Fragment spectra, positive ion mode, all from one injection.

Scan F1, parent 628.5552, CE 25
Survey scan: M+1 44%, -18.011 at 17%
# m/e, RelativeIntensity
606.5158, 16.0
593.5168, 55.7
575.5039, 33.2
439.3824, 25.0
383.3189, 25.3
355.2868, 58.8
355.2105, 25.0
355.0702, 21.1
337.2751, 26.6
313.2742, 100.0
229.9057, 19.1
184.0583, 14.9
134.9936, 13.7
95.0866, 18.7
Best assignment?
triacylglycerol; TG 34:0; C37H70O6; [M+NH4]+. Only the total of carbons and double bonds is known. Observed at 21.8 min.
Fragment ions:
- 593.5168: C37H69O5+ (H2O + NH3 lost)
- 439.3824: C27H51O4+
- 383.3189: C23H43O4+
- 355.2868: C21H39O4+
- 134.9936: C3H3O6+
- 95.0866: C7H11+

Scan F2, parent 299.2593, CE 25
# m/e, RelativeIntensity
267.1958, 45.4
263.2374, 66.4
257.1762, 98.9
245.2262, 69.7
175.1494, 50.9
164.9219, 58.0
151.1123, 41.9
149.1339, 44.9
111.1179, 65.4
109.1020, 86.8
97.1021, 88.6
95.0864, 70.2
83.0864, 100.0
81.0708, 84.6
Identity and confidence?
The ion is C18H35O3+. Likely class: Fatty Acyls. Observed at 21.6 min.
Fragment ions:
- 151.1123: C10H15O+
- 149.1339: C11H17+
- 111.1179: C8H15+
- 109.1020: C8H13+
- 97.1021: C7H13+
- 95.0864: C7H11+
- 83.0864: C6H11+
- 81.0708: C6H9+
Ranked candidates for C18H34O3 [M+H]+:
- FA 18:1+1O, CCCCCCCCC1OC1CCCCCCCC(=O)O, p=0.08
- other, p=0.92

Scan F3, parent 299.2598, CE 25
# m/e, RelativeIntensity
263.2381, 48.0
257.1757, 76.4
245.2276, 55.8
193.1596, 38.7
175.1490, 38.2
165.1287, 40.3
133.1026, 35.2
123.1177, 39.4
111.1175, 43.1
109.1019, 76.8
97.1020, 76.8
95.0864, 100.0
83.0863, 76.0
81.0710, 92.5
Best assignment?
The ion is C18H35O3+. Observed at 21.9 min.
Fragment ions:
- 263.2381: C18H31O+ (2 H2O lost)
- 245.2276: C18H29+ (3 H2O lost)
- 133.1026: C10H13+
- 123.1177: C9H15+
- 111.1175: C8H15+
- 109.1019: C8H13+
- 97.1020: C7H13+
- 95.0864: C7H11+
- 83.0863: C6H11+
- 81.0710: C6H9+
Ranked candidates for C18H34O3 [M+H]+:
- FA 18:1+1O, CCCCCCCCC1OC1CCCCCCCC(=O)O, p=0.28
- 12-Oxooctadecanoic acid, CCCCCCC(=O)CCCCCCCCCCC(=O)O, p=0.07
- other, p=0.65

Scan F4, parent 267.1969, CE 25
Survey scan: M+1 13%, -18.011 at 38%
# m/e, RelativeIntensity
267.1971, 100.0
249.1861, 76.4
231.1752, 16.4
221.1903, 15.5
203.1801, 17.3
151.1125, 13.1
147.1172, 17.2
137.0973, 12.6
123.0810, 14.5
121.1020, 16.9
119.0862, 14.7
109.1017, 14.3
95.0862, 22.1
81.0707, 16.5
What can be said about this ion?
Level 3: related to FA 18:2;O, with -C2H6 (-30.0470 Da). So [M+H]+ of C16H26O3. The link is tentative. Observed at 21.7 min.
Fragment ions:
- 267.1971: C16H27O3+ (precursor)
- 249.1861: C16H25O2+ (H2O lost)
- 151.1125: C10H15O+
- 147.1172: C11H15+
- 137.0973: C9H13O+
- 123.0810: C8H11O+
- 121.1020: C9H13+
- 119.0862: C9H11+
- 109.1017: C8H13+
- 95.0862: C7H11+
- 81.0707: C6H9+

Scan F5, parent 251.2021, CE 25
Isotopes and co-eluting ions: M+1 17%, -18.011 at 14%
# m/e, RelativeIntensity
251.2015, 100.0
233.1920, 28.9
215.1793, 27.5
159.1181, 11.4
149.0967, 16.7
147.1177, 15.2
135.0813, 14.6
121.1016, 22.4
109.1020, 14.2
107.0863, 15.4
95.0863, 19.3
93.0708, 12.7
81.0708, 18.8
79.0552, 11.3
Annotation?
The ion is C16H27O2+. Observed at 21.6 min.
Fragment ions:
- 251.2015: C16H27O2+ (precursor)
- 233.1920: C16H25O+ (H2O lost)
- 149.0967: C10H13O+
- 147.1177: C11H15+
- 135.0813: C9H11O+
- 121.1016: C9H13+
- 109.1020: C8H13+
- 107.0863: C8H11+
- 95.0863: C7H11+
- 93.0708: C7H9+
- 81.0708: C6H9+
- 79.0552: C6H7+

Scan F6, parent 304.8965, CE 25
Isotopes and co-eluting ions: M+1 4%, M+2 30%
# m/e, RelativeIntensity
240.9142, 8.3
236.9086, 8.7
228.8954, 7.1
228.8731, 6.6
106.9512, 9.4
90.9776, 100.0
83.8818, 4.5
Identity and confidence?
No annotation. Observed at 21.5 min.

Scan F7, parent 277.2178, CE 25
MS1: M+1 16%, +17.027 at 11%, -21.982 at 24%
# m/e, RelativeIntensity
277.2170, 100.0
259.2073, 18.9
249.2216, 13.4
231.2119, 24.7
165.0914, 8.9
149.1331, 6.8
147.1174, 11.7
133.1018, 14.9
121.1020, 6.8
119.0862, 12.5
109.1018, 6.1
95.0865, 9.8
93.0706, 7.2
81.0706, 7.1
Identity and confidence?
The ion is C18H29O2+. Observed at 21.7 min.
Fragment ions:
- 277.2170: C18H29O2+ (precursor)
- 259.2073: C18H27O+ (H2O lost)
- 231.2119: C17H27+ (CH2O2 lost)
- 165.0914: C10H13O2+
- 149.1331: C11H17+
- 147.1174: C11H15+
- 133.1018: C10H13+
- 121.1020: C9H13+
- 119.0862: C9H11+
- 109.1018: C8H13+
- 95.0865: C7H11+
- 93.0706: C7H9+
- 81.0706: C6H9+

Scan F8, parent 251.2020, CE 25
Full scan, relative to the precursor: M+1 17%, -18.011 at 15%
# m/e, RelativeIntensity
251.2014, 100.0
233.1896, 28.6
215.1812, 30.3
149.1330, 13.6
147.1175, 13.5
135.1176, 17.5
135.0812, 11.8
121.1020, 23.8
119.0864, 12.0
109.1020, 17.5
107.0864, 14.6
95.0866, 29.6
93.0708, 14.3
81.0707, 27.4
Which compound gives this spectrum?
The ion is C16H27O2+. Observed at 21.7 min.
Fragment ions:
- 251.2014: C16H27O2+ (precursor)
- 215.1812: C16H23+ (2 H2O lost)
- 149.1330: C11H17+
- 147.1175: C11H15+
- 135.1176: C10H15+
- 135.0812: C9H11O+
- 121.1020: C9H13+
- 119.0864: C9H11+
- 109.1020: C8H13+
- 107.0864: C8H11+
- 95.0866: C7H11+
- 93.0708: C7H9+
- 81.0707: C6H9+

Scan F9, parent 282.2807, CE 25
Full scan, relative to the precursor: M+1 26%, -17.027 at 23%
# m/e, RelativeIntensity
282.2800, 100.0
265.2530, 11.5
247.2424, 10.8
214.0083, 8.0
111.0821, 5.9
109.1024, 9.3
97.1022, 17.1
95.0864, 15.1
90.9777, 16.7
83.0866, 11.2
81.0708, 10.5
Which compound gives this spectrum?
The ion is C18H36NO+. Likely class: Fatty Acyls. Observed at 21.6 min.
Fragment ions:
- 282.2800: C18H36NO+ (precursor)
- 111.0821: C7H11O+
- 109.1024: C8H13+
- 97.1022: C7H13+
- 95.0864: C7H11+
- 83.0866: C6H11+
- 81.0708: C6H9+

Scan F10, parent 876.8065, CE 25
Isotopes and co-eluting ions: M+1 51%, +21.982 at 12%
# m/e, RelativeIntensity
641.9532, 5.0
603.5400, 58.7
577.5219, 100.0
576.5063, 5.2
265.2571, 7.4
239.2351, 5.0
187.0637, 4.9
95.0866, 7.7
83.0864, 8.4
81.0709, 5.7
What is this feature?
triacylglycerol; TG 52:2; C55H102O6; [M+NH4]+. Observed at 21.9 min.
Fragment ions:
- 603.5400: C39H71O4+
- 577.5219: C37H69O4+
- 95.0866: C7H11+
- 83.0864: C6H11+
- 81.0709: C6H9+

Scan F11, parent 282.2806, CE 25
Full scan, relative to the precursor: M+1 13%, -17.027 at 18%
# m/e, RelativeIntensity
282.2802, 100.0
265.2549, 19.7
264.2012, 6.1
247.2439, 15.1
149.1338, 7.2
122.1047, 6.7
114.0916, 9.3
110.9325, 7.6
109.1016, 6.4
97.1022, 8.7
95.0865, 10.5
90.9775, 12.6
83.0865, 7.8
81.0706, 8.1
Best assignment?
The ion is C18H36NO+. Likely class: Fatty Acyls. Observed at 21.8 min.
Fragment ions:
- 282.2802: C18H36NO+ (precursor)
- 265.2549: C18H33O+ (NH3 lost)
- 247.2439: C18H31+ (H2O + NH3 lost)
- 149.1338: C11H17+
- 114.0916: C6H12NO+
- 109.1016: C8H13+
- 97.1022: C7H13+
- 95.0865: C7H11+
- 83.0865: C6H11+
- 81.0706: C6H9+

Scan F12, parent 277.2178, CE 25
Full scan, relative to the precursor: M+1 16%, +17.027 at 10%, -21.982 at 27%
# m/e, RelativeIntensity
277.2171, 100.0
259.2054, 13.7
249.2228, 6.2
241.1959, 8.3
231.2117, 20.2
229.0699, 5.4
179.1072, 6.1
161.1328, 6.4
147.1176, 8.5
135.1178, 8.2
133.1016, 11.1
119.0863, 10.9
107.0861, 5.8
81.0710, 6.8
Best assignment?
The ion is C18H29O2+. Observed at 21.8 min.
Fragment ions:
- 277.2171: C18H29O2+ (precursor)
- 249.2228: C17H29O+ (CO lost)
- 231.2117: C17H27+ (CH2O2 lost)
- 179.1072: C11H15O2+ (C7H14 lost)
- 147.1176: C11H15+
- 135.1178: C10H15+
- 133.1016: C10H13+
- 119.0863: C9H11+
- 107.0861: C8H11+
- 81.0710: C6H9+

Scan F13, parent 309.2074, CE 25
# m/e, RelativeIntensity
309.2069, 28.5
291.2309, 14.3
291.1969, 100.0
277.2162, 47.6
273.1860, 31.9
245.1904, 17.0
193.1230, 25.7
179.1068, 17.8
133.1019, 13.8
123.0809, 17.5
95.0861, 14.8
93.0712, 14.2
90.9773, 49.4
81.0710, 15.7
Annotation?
The ion is C18H29O4+. Observed at 21.6 min.
Fragment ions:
- 309.2069: C18H29O4+ (precursor)
- 291.1969: C18H27O3+ (H2O lost)
- 193.1230: C12H17O2+
- 133.1019: C10H13+
- 123.0809: C8H11O+
- 95.0861: C7H11+
- 93.0712: C7H9+
- 81.0710: C6H9+

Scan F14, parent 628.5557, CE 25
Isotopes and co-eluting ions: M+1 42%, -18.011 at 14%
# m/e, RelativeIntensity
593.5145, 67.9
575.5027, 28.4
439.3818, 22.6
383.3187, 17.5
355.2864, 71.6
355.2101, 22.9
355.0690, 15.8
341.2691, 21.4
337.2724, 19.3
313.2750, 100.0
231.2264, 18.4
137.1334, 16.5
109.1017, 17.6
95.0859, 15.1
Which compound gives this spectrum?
[M+NH4]+ of TG 34:0, C37H70O6 (rule-based lipid annotation). Observed at 21.6 min.
Fragment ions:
- 439.3818: C27H51O4+
- 383.3187: C23H43O4+
- 355.2864: C21H39O4+
- 137.1334: C10H17+
- 109.1017: C8H13+
- 95.0859: C7H11+

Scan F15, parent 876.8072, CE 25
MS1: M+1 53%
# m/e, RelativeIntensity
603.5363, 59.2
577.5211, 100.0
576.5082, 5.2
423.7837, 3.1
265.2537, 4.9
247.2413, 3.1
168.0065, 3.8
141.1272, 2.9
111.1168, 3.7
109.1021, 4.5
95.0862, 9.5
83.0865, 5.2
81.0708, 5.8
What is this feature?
Level 3: TG 52:2 | C55H102O6 | [M+NH4]+. Sum composition; the individual chains are not resolved. Observed at 21.6 min.
Fragment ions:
- 265.2537: C18H33O+
- 109.1021: C8H13+
- 95.0862: C7H11+
- 83.0865: C6H11+
- 81.0708: C6H9+

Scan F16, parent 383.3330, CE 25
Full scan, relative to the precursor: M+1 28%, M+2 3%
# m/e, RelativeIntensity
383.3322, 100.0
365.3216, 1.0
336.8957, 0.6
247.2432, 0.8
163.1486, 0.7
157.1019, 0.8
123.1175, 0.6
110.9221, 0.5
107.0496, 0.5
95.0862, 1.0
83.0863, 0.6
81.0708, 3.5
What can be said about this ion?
The ion is C27H43O+. Likely class: Steroids and steroid derivatives. Observed at 21.6 min.
Fragment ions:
- 383.3322: C27H43O+ (precursor)
- 247.2432: C18H31+
- 163.1486: C12H19+
- 157.1019: C12H13+
- 123.1175: C9H15+
- 107.0496: C7H7O+
- 95.0862: C7H11+
- 83.0863: C6H11+
- 81.0708: C6H9+

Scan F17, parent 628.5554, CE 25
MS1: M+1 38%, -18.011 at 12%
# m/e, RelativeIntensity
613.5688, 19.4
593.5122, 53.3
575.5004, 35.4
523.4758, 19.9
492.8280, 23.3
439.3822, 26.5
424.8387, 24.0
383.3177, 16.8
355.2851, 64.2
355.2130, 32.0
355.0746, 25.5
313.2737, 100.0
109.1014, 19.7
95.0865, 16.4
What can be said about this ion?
Lipid: TG 34:0 (C37H70O6, [M+NH4]+). Sum composition; the individual chains are not resolved. Observed at 21.7 min.
Fragment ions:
- 523.4758: C33H63O4+
- 439.3822: C27H51O4+
- 383.3177: C23H43O4+
- 109.1014: C8H13+
- 95.0865: C7H11+

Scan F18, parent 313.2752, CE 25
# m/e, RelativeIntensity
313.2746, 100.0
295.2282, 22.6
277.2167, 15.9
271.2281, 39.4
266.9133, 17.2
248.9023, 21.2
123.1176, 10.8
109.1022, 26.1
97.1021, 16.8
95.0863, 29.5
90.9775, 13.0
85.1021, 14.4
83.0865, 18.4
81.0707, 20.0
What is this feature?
The ion is C19H37O3+. Possibly formed in the source. Observed at 21.8 min.
Fragment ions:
- 313.2746: C19H37O3+ (precursor)
- 271.2281: C16H31O3+ (C3H6 lost)
- 123.1176: C9H15+
- 109.1022: C8H13+
- 97.1021: C7H13+
- 95.0863: C7H11+
- 85.1021: C6H13+
- 83.0865: C6H11+
- 81.0707: C6H9+

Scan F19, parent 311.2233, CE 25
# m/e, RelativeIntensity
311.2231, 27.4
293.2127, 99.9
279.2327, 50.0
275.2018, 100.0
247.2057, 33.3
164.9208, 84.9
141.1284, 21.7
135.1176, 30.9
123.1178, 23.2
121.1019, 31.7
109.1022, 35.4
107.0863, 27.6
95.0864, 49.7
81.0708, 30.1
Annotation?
The ion is C18H31O4+. Observed at 21.9 min.
Fragment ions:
- 311.2231: C18H31O4+ (precursor)
- 293.2127: C18H29O3+ (H2O lost)
- 275.2018: C18H27O2+ (2 H2O lost)
- 141.1284: C9H17O+
- 135.1176: C10H15+
- 123.1178: C9H15+
- 121.1019: C9H13+
- 109.1022: C8H13+
- 107.0863: C8H11+
- 95.0864: C7H11+
- 81.0708: C6H9+

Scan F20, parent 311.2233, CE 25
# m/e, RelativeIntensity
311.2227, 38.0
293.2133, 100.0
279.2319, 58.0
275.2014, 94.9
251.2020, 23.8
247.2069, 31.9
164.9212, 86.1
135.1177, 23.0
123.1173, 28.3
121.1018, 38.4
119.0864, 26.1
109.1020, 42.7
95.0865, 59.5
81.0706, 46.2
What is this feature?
The ion is C18H31O4+. Observed at 21.7 min.
Fragment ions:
- 311.2227: C18H31O4+ (precursor)
- 293.2133: C18H29O3+ (H2O lost)
- 251.2020: C16H27O2+ (C2H4O2 lost)
- 247.2069: C17H27O+ (CH2O2 + H2O lost)
- 135.1177: C10H15+
- 123.1173: C9H15+
- 121.1018: C9H13+
- 119.0864: C9H11+
- 109.1020: C8H13+
- 95.0865: C7H11+
- 81.0706: C6H9+

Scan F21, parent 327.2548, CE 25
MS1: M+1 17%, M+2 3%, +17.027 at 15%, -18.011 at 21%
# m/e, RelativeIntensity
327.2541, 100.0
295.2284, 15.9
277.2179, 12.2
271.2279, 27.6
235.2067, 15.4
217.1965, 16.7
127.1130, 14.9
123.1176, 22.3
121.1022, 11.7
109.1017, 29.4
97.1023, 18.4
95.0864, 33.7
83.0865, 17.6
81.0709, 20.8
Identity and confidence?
The ion is C19H35O4+. Observed at 21.6 min.
Fragment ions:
- 327.2541: C19H35O4+ (precursor)
- 295.2284: C18H31O3+ (CH4O lost)
- 277.2179: C18H29O2+ (CH6O2 lost)
- 235.2067: C16H27O+ (C3H8O3 lost)
- 217.1965: C16H25+
- 127.1130: C8H15O+
- 123.1176: C9H15+
- 121.1022: C9H13+
- 109.1017: C8H13+
- 97.1023: C7H13+
- 95.0864: C7H11+
- 83.0865: C6H11+
- 81.0709: C6H9+

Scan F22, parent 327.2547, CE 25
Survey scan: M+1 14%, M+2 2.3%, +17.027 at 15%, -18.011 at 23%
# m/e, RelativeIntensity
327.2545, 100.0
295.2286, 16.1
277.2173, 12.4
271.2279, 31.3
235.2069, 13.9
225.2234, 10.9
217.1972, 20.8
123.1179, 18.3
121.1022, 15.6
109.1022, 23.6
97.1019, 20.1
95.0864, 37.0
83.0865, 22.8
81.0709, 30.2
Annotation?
The ion is C19H35O4+. Observed at 21.9 min.
Fragment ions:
- 327.2545: C19H35O4+ (precursor)
- 295.2286: C18H31O3+ (CH4O lost)
- 235.2069: C16H27O+ (C3H8O3 lost)
- 225.2234: C15H29O+
- 217.1972: C16H25+
- 123.1179: C9H15+
- 121.1022: C9H13+
- 109.1022: C8H13+
- 97.1019: C7H13+
- 95.0864: C7H11+
- 83.0865: C6H11+
- 81.0709: C6H9+

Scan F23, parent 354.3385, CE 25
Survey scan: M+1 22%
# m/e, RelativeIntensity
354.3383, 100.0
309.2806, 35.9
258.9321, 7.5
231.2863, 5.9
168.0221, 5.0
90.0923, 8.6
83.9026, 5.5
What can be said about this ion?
Ion C22H44NO2+, likely [M+H]+ of C22H43NO2; structure open. Likely class: Fatty Acyls. Observed at 21.5 min.
Fragment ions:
- 354.3383: C22H44NO2+ (precursor)
- 309.2806: C20H37O2+ (C2H7N lost)
- 90.0923: C4H12NO+
Ranked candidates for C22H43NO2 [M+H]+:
- 2-(dimethylamino)ethyl (Z)-octadec-9-enoate, CCCCCCCCC=CCCCCCCCC(=O)OCCN(C)C, p=0.12
- 1-(dimethylamino)ethyl (Z)-octadec-9-enoate, CCCCCCCCC=CCCCCCCCC(=O)OC(C)N(C)C, p=0.12
- other, p=0.76

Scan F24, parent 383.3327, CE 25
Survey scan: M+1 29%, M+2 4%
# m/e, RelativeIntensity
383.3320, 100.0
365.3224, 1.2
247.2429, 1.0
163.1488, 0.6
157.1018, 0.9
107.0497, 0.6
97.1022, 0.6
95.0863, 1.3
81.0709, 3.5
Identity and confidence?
The ion is C27H43O+. Likely class: Steroids and steroid derivatives. Observed at 21.8 min.
Fragment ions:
- 383.3320: C27H43O+ (precursor)
- 365.3224: C27H41+ (H2O lost)
- 163.1488: C12H19+
- 157.1018: C12H13+
- 107.0497: C7H7O+
- 97.1022: C7H13+
- 95.0863: C7H11+
- 81.0709: C6H9+

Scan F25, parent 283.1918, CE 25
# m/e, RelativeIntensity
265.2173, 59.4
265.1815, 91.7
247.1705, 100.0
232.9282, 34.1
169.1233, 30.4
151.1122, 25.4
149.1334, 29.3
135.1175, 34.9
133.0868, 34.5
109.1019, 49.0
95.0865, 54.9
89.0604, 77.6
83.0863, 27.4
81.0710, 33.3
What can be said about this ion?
The ion is C16H27O4+. Observed at 21.8 min.
Fragment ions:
- 265.1815: C16H25O3+ (H2O lost)
- 247.1705: C16H23O2+ (2 H2O lost)
- 169.1233: C10H17O2+
- 151.1122: C10H15O+
- 149.1334: C11H17+
- 135.1175: C10H15+
- 109.1019: C8H13+
- 95.0865: C7H11+
- 83.0863: C6H11+
- 81.0710: C6H9+

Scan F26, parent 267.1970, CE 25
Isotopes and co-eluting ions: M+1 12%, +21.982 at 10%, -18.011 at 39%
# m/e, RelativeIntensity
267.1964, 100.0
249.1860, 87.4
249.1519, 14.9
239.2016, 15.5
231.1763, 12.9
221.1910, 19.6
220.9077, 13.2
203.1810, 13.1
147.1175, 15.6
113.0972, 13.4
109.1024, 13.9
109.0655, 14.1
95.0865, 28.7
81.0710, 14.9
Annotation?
The ion is C16H27O3+. Observed at 21.8 min.
Fragment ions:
- 267.1964: C16H27O3+ (precursor)
- 249.1860: C16H25O2+ (H2O lost)
- 239.2016: C15H27O2+ (CO lost)
- 231.1763: C16H23O+ (2 H2O lost)
- 221.1910: C15H25O+ (CH2O2 lost)
- 203.1810: C15H23+ (CH2O2 + H2O lost)
- 147.1175: C11H15+
- 113.0972: C7H13O+
- 109.1024: C8H13+
- 109.0655: C7H9O+
- 95.0865: C7H11+
- 81.0710: C6H9+

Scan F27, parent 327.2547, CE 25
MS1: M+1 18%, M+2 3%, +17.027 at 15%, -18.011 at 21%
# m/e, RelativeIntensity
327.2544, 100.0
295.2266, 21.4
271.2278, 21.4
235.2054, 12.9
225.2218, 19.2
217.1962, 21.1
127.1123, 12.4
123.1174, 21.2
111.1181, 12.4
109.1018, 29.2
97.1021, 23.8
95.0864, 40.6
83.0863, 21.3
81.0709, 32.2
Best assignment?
The ion is C19H35O4+. Observed at 21.7 min.
Fragment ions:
- 327.2544: C19H35O4+ (precursor)
- 217.1962: C16H25+
- 127.1123: C8H15O+
- 123.1174: C9H15+
- 111.1181: C8H15+
- 109.1018: C8H13+
- 97.1021: C7H13+
- 95.0864: C7H11+
- 83.0863: C6H11+
- 81.0709: C6H9+

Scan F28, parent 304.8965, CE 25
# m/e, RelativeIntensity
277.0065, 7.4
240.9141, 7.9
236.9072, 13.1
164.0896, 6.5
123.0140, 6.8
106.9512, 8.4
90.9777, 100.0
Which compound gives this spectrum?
No confident match or formula. Observed at 21.9 min.

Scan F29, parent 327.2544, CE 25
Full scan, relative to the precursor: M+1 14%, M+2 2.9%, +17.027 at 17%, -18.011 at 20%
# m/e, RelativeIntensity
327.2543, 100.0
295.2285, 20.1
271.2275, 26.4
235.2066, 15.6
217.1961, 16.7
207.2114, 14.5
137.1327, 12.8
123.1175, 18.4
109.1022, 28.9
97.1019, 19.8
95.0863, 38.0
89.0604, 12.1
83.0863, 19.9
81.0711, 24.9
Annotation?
The ion is C19H35O4+. Observed at 21.8 min.
Fragment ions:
- 327.2543: C19H35O4+ (precursor)
- 295.2285: C18H31O3+ (CH4O lost)
- 235.2066: C16H27O+ (C3H8O3 lost)
- 217.1961: C16H25+
- 137.1327: C10H17+
- 123.1175: C9H15+
- 109.1022: C8H13+
- 97.1019: C7H13+
- 95.0863: C7H11+
- 83.0863: C6H11+
- 81.0711: C6H9+

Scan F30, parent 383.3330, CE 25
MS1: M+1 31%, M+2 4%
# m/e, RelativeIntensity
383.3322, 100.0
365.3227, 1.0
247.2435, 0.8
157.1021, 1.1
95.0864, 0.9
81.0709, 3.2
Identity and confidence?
The ion is C27H43O+. Likely class: Steroids and steroid derivatives. Observed at 21.7 min.
Fragment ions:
- 383.3322: C27H43O+ (precursor)
- 365.3227: C27H41+ (H2O lost)
- 247.2435: C18H31+
- 157.1021: C12H13+
- 95.0864: C7H11+
- 81.0709: C6H9+

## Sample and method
Sample origin: Mus musculus
Mass spectrometer: Thermo Q Exactive Plus Orbitrap
Study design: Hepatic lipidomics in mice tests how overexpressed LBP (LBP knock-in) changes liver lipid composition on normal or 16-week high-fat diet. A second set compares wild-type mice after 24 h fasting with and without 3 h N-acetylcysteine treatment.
This injection: treatment: high-fat diet; time: 16 weeks; material: liver; method: positive mode, reversed phase C18; genotype: LBP overexpression knock-in (LBP KI/KI)
Dataset: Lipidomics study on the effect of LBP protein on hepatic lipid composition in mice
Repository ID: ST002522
